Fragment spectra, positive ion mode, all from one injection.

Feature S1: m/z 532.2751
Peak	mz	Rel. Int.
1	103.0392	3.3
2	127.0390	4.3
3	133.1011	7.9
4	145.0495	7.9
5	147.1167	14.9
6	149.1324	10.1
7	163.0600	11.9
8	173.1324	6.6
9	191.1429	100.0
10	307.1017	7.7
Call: Ion C25H42NO11+, likely [M+NH4]+ of C25H38O11; structure open. It comes off at 322 s.
Peaks:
127.0390 = C6H7O3+
133.1011 = C10H13+
145.0495 = C6H9O4+
147.1167 = C11H15+
149.1324 = C11H17+
163.0600 = C6H11O5+
173.1324 = C13H17+
191.1429 = C13H19O+
307.1017 = C12H19O9+
Ranked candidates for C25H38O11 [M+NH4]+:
13% CC1=CC(=O)CC(C)(C)C1C=CC(C)OC1OC(CO)C(O)C(OC(=O)CC(C)(O)CC(=O)O)C1O (in silico)
7% CC1=CC(=O)CC(C)(C)C1C=CC(C)OC1OC(COC(=O)CC(C)(O)CC(=O)O)C(O)C(O)C1O (in silico)
80% something else

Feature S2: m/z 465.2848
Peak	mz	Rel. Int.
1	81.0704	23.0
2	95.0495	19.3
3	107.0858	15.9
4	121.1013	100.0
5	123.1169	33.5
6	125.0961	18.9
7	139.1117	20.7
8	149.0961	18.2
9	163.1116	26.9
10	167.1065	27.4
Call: Ion formula C26H41O7+; adduct and structure open. It comes off at 314 s.
Peaks:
81.0704 = C6H9+
95.0495 = C6H7O+
107.0858 = C8H11+
121.1013 = C9H13+
123.1169 = C9H15+
125.0961 = C8H13O+
139.1117 = C9H15O+
149.0961 = C10H13O+
163.1116 = C11H15O+
167.1065 = C10H15O2+

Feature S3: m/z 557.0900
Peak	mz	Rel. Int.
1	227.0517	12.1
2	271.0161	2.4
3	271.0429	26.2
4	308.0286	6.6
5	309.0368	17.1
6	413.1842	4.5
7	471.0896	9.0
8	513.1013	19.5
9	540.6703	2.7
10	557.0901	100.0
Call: Ion C24H22NaO14+, likely [M+Na]+ of C24H22O14; structure open. Likely class: Flavonoids. It comes off at 295 s.
Peaks:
227.0517 = C8H12NaO6+
271.0429 = C9H12NaO8+
308.0286 = C15H9NaO6+•
309.0368 = C15H10NaO6+
471.0896 = C21H20NaO11+ loss of C3H2O3
513.1013 = C23H22NaO12+ loss of CO2
557.0901 = precursor
Ranked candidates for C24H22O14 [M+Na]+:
49% UNII-Y21Y84KXUM, O=C(O)CC(=O)OCC1OC(Oc2c(-c3ccc(O)cc3)oc3cc(O)cc(O)c3c2=O)C(O)C(O)C1O
13% O=C(O)CC(=O)OC1C(O)C(CO)OC(Oc2c(-c3ccc(O)cc3)oc3cc(O)cc(O)c3c2=O)C1O
11% O=C(O)CC(=O)OC1C(CO)OC(Oc2c(-c3ccc(O)cc3)oc3cc(O)cc(O)c3c2=O)C(O)C1O
27% something else

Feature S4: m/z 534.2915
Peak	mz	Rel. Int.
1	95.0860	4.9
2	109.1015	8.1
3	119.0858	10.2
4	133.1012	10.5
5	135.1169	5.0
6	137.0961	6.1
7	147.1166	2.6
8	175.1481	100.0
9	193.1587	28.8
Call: Ion C25H44NO11+, likely [M+NH4]+ of C25H40O11; structure open. It comes off at 288 s.
Peaks:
95.0860 = C7H11+
109.1015 = C8H13+
119.0858 = C9H11+
133.1012 = C10H13+
135.1169 = C10H15+
137.0961 = C9H13O+
175.1481 = C13H19+
193.1587 = C13H21O+

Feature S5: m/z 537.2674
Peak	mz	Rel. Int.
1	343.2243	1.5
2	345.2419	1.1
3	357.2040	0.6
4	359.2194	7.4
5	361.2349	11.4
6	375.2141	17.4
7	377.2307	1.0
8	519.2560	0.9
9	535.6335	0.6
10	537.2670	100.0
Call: Ion C26H42NaO10+, likely [M+Na]+ of C26H42O10; structure open. It comes off at 330 s.
Peaks:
343.2243 = C20H32NaO3+
359.2194 = C20H32NaO4+
361.2349 = C20H34NaO4+
375.2141 = C20H32NaO5+
519.2560 = C26H40NaO9+ loss of H2O
537.2670 = precursor

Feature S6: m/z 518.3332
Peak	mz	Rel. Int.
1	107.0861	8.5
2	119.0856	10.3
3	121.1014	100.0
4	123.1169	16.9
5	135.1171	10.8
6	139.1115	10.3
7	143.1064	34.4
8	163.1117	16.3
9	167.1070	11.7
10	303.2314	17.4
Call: Ion C26H48NO9+, likely [M+NH4]+ of C26H44O9; structure open. It comes off at 316 s.
Peaks:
107.0861 = C8H11+
119.0856 = C9H11+
121.1014 = C9H13+
123.1169 = C9H15+
135.1171 = C10H15+
139.1115 = C9H15O+
143.1064 = C8H15O2+
163.1117 = C11H15O+
167.1070 = C10H15O2+

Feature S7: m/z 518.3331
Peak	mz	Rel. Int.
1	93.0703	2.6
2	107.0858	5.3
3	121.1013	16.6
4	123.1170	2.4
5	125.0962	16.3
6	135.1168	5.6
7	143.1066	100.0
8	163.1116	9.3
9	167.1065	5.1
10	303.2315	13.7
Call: Ion C26H48NO9+, likely [M+NH4]+ of C26H44O9; structure open. It comes off at 339 s.
Peaks:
107.0858 = C8H11+
121.1013 = C9H13+
125.0962 = C8H13O+
135.1168 = C10H15+
143.1066 = C8H15O2+
163.1116 = C11H15O+
167.1065 = C10H15O2+

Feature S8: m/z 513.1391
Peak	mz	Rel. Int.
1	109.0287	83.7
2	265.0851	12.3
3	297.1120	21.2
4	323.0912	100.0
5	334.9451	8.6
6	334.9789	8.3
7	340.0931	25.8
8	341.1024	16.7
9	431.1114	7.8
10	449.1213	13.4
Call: Tentative composition C26H25O11+. It comes off at 293 s.
Peaks:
109.0287 = C6H5O2+
265.0851 = C17H13O3+
297.1120 = C18H17O4+
323.0912 = C19H15O5+
340.0931 = C19H16O6+•
341.1024 = C19H17O6+
431.1114 = C25H19O7+ loss of CH6O4
449.1213 = C25H21O8+ loss of CH2O2 + H2O

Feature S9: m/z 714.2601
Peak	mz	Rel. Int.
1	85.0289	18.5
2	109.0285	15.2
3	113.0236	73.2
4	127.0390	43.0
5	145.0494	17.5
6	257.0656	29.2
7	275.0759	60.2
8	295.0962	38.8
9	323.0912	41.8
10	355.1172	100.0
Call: Ion C32H44NO17+, likely [M+NH4]+ of C32H40O17; structure open. It comes off at 278 s.
Peaks:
85.0289 = C4H5O2+
109.0285 = C6H5O2+
113.0236 = C5H5O3+
127.0390 = C6H7O3+
145.0494 = C6H9O4+
257.0656 = C11H13O7+
275.0759 = C11H15O8+
295.0962 = C18H15O4+
323.0912 = C19H15O5+
355.1172 = C20H19O6+

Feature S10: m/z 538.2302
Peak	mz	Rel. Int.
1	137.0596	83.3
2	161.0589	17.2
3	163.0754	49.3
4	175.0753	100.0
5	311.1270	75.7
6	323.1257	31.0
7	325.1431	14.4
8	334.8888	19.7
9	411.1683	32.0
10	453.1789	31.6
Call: Ion formula C26H36NO11+; adduct and structure open. Likely class: 2-arylbenzofuran flavonoids. It comes off at 285 s.
Peaks:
137.0596 = C8H9O2+
163.0754 = C10H11O2+
175.0753 = C11H11O2+
311.1270 = C19H19O4+
325.1431 = C20H21O4+
411.1683 = C23H25NO6+•
453.1789 = C25H27NO7+•

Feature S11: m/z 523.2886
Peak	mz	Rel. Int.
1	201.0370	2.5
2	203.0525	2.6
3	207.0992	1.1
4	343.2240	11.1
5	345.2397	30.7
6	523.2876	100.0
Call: Ion C26H44NaO9+, likely [M+Na]+ of C26H44O9; structure open. It comes off at 314 s.
Peaks:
201.0370 = C6H10NaO6+
203.0525 = C6H12NaO6+
343.2240 = C20H32NaO3+
345.2397 = C20H34NaO3+
523.2876 = precursor

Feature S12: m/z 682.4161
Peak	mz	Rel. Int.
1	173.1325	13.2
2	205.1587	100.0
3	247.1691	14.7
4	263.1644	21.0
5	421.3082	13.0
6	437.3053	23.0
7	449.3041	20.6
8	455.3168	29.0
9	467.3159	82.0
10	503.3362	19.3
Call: Ion C36H60NO11+, likely [M+NH4]+ of C36H56O11; structure open. It comes off at 312 s.
Peaks:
173.1325 = C13H17+
205.1587 = C14H21O+
247.1691 = C16H23O2+
263.1644 = C16H23O3+
455.3168 = C29H43O4+
503.3362 = C30H47O6+

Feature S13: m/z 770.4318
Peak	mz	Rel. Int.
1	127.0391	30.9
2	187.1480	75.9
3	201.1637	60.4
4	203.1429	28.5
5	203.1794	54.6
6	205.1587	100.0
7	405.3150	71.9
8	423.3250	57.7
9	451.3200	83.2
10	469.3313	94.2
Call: Ion C39H64NO14+, likely [M+NH4]+ of C39H60O14; structure open. It comes off at 320 s.
Peaks:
127.0391 = C6H7O3+
187.1480 = C14H19+
201.1637 = C15H21+
203.1429 = C14H19O+
203.1794 = C15H23+
205.1587 = C14H21O+
405.3150 = C29H41O+
423.3250 = C29H43O2+
451.3200 = C30H43O3+
469.3313 = C30H45O4+

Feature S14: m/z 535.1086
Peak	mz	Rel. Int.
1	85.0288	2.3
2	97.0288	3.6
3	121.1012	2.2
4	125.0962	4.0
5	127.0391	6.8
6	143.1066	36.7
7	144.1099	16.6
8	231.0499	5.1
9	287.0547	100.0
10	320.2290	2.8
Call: Ion formula C24H23O14+; adduct and structure open. It comes off at 307 s.
Peaks:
125.0962 = C8H13O+
127.0391 = C6H7O3+
143.1066 = C8H15O2+
231.0499 = C9H11O7+
287.0547 = C15H11O6+

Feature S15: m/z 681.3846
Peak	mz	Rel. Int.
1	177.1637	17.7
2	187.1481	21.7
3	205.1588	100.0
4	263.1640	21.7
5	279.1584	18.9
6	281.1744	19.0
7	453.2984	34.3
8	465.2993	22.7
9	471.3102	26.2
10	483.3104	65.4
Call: Ion C36H57O12+, likely [M+H]+ of C36H56O12; structure open. It comes off at 277 s.
Peaks:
177.1637 = C13H21+
187.1481 = C14H19+
205.1588 = C14H21O+
263.1640 = C16H23O3+
279.1584 = C16H23O4+
281.1744 = C16H25O4+
453.2984 = C29H41O4+
471.3102 = C29H43O5+
483.3104 = C30H43O5+

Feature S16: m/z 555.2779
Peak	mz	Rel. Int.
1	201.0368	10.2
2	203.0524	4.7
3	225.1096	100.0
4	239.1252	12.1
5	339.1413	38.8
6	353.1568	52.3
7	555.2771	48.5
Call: Ion C26H44NaO11+, likely [M+Na]+ of C26H44O11; structure open. It comes off at 331 s.
Peaks:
201.0368 = C6H10NaO6+
203.0524 = C6H12NaO6+
225.1096 = C10H18NaO4+
239.1252 = C11H20NaO4+
339.1413 = C15H24NaO7+
353.1568 = C16H26NaO7+
555.2771 = precursor

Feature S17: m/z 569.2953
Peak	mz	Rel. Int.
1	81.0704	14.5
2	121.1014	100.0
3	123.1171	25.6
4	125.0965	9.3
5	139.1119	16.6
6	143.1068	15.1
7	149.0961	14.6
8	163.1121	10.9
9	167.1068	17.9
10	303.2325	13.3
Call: Ion formula C29H45O11+; adduct and structure open. It comes off at 329 s.
Peaks:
81.0704 = C6H9+
121.1014 = C9H13+
123.1171 = C9H15+
125.0965 = C8H13O+
139.1119 = C9H15O+
143.1068 = C8H15O2+
149.0961 = C10H13O+
163.1121 = C11H15O+
167.1068 = C10H15O2+
303.2325 = C20H31O2+

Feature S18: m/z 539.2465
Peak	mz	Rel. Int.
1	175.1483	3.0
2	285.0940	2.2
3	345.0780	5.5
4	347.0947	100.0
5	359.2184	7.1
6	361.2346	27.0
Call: Ion C25H40NaO11+, likely [M+Na]+ of C25H40O11; structure open. It comes off at 290 s.
Peaks:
345.0780 = C12H18NaO10+
347.0947 = C12H20NaO10+
359.2184 = C20H32NaO4+
361.2346 = C20H34NaO4+

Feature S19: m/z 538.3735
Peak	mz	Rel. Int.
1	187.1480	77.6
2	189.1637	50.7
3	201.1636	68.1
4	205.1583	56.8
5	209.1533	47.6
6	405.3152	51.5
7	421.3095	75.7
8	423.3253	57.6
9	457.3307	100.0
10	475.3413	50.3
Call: Ion C30H52NO7+, likely [M+NH4]+ of C30H48O7; structure open. It comes off at 324 s.
Peaks:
187.1480 = C14H19+
189.1637 = C14H21+
201.1636 = C15H21+
205.1583 = C14H21O+
209.1533 = C13H21O2+
405.3152 = C29H41O+
421.3095 = C29H41O2+
423.3253 = C29H43O2+
457.3307 = C29H45O4+ loss of CH7NO3
475.3413 = C29H47O5+ loss of CH5NO2

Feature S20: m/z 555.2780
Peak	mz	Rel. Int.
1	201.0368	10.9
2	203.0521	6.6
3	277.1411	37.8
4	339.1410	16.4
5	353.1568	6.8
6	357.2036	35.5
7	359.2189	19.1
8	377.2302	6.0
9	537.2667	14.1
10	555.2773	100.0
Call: Ion C26H44NaO11+, likely [M+Na]+ of C26H44O11; structure open. It comes off at 284 s.
Peaks:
201.0368 = C6H10NaO6+
203.0521 = C6H12NaO6+
277.1411 = C14H22NaO4+
339.1410 = C15H24NaO7+
353.1568 = C16H26NaO7+
357.2036 = C20H30NaO4+
359.2189 = C20H32NaO4+
377.2302 = C20H34NaO5+
537.2667 = C26H42NaO10+ loss of H2O
555.2773 = precursor

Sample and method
Source: Symphytum officinale
MS platform: Orbitrap Fusion
Sample: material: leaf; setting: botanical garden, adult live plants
Study: UM Matthaei botanical garden & Herbarium
